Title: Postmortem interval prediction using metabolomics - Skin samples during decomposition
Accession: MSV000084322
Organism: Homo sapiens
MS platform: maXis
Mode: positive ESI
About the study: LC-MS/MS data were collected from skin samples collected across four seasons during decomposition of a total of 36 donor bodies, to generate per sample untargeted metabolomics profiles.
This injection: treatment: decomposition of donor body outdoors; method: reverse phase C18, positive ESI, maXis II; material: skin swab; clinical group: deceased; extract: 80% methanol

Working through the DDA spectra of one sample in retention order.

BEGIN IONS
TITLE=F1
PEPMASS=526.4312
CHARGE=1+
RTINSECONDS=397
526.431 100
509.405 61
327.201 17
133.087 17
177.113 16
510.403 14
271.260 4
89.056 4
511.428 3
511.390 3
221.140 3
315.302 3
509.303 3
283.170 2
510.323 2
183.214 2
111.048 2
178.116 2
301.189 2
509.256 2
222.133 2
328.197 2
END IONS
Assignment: Ion formula C27H60NO8+; adduct and structure open. Class: Organooxygen compounds. Confidence 0.92.
Annotated peaks: m/z 526.431 C27H60NO8+ precursor; m/z 510.403 C26H56NO8+ loss of CH4; m/z 509.405 C27H57O8+ loss of NH3; m/z 327.201 C14H31O8+

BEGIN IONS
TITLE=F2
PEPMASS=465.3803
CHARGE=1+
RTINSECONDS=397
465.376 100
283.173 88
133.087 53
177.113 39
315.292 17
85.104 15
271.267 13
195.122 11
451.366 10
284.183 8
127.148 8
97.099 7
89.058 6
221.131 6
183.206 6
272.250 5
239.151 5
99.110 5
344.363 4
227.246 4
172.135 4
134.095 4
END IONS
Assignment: C25H53O7+; most likely C25H52O7 as [M+H]+. No structure assigned. Confidence 0.93.
Annotated peaks: m/z 465.376 C25H53O7+ precursor; m/z 451.366 C24H51O7+ loss of CH2; m/z 315.292 C19H39O3+; m/z 283.173 C12H27O7+; m/z 239.151 C10H23O6+; m/z 195.122 C8H19O5+; m/z 127.148 C9H19+
Ranked candidates for C25H52O7 [M+H]+: CCCCCCCCCCCCCOCCOCCOCCOCCOCCOCCO (0.34); CC(C)CCCCCCCCCCOCCOCCOCCOCCOCCOCCO (0.13); none of these (0.53)

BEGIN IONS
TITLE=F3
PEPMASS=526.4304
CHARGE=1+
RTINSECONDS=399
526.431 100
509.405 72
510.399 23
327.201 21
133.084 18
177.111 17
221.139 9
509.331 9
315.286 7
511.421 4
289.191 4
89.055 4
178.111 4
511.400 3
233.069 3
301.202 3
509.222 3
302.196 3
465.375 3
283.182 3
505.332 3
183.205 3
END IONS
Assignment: Ion formula C27H60NO8+; adduct and structure open. Class: Organooxygen compounds. Confidence 0.98.
Annotated peaks: m/z 526.431 C27H60NO8+ precursor; m/z 510.399 C26H56NO8+ loss of CH4; m/z 509.405 C27H57O8+ loss of NH3; m/z 465.375 C25H53O7+ loss of C2H7NO; m/z 327.201 C14H31O8+

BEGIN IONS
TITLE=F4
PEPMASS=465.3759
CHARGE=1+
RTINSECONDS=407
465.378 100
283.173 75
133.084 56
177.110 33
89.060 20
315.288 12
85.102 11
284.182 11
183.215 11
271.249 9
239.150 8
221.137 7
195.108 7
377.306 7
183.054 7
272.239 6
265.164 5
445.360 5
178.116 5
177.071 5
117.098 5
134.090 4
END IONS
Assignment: C25H53O7+; most likely C25H52O7 as [M+H]+. No structure assigned. Confidence 0.94.
Annotated peaks: m/z 465.378 C25H53O7+ precursor; m/z 377.306 C24H41O3+ loss of CH12O4; m/z 315.288 C19H39O3+; m/z 283.173 C12H27O7+; m/z 265.164 C12H25O6+; m/z 239.150 C10H23O6+; m/z 85.102 C6H13+
Ranked candidates for C25H52O7 [M+H]+: CCCCCCCCCCCCCOCCOCCOCCOCCOCCOCCO (0.34); CC(C)CCCCCCCCCCOCCOCCOCCOCCOCCOCCO (0.13); none of these (0.53)

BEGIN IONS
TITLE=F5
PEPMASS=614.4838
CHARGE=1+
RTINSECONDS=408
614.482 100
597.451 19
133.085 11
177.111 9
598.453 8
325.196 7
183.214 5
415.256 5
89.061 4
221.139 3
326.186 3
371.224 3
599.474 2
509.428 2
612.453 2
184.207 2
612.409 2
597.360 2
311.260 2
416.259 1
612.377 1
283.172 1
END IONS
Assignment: Ion formula C31H68NO10+; adduct and structure open. Class: Organooxygen compounds. Confidence 0.98.
Annotated peaks: m/z 614.482 C31H68NO10+ precursor; m/z 597.451 C31H65O10+ loss of NH3; m/z 415.256 C18H39O10+; m/z 371.224 C16H35O9+; m/z 311.260 C19H35O3+; m/z 283.172 C19H23O2+; m/z 221.139 C10H21O5+; m/z 184.207 C12H26N+; m/z 177.111 C8H17O4+; m/z 133.085 C6H13O3+; m/z 89.061 C4H9O2+

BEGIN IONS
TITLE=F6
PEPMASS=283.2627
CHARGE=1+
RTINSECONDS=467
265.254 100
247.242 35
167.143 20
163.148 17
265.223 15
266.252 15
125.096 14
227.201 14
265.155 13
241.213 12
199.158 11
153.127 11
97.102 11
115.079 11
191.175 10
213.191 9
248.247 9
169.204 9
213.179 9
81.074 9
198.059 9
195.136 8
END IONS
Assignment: Ion formula C18H35O2+; adduct and structure open. Confidence 0.99.
Annotated peaks: m/z 265.254 C18H33O+ loss of H2O; m/z 247.242 C18H31+ loss of 2 H2O; m/z 227.201 C14H27O2+ loss of C4H8; m/z 167.143 C11H19O+; m/z 153.127 C10H17O+; m/z 125.096 C8H13O+; m/z 97.102 C7H13+

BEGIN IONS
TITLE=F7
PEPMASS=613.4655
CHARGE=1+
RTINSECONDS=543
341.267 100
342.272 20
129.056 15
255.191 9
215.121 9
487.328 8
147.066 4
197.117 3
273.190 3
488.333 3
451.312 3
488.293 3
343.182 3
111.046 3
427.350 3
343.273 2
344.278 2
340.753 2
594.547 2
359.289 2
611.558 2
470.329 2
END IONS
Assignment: Ion formula C35H65O8+; adduct and structure open. This ion alone may not settle the call. Confidence 0.91.
Annotated peaks: m/z 487.328 C26H47O8+; m/z 341.267 C20H37O4+; m/z 129.056 C6H9O3+
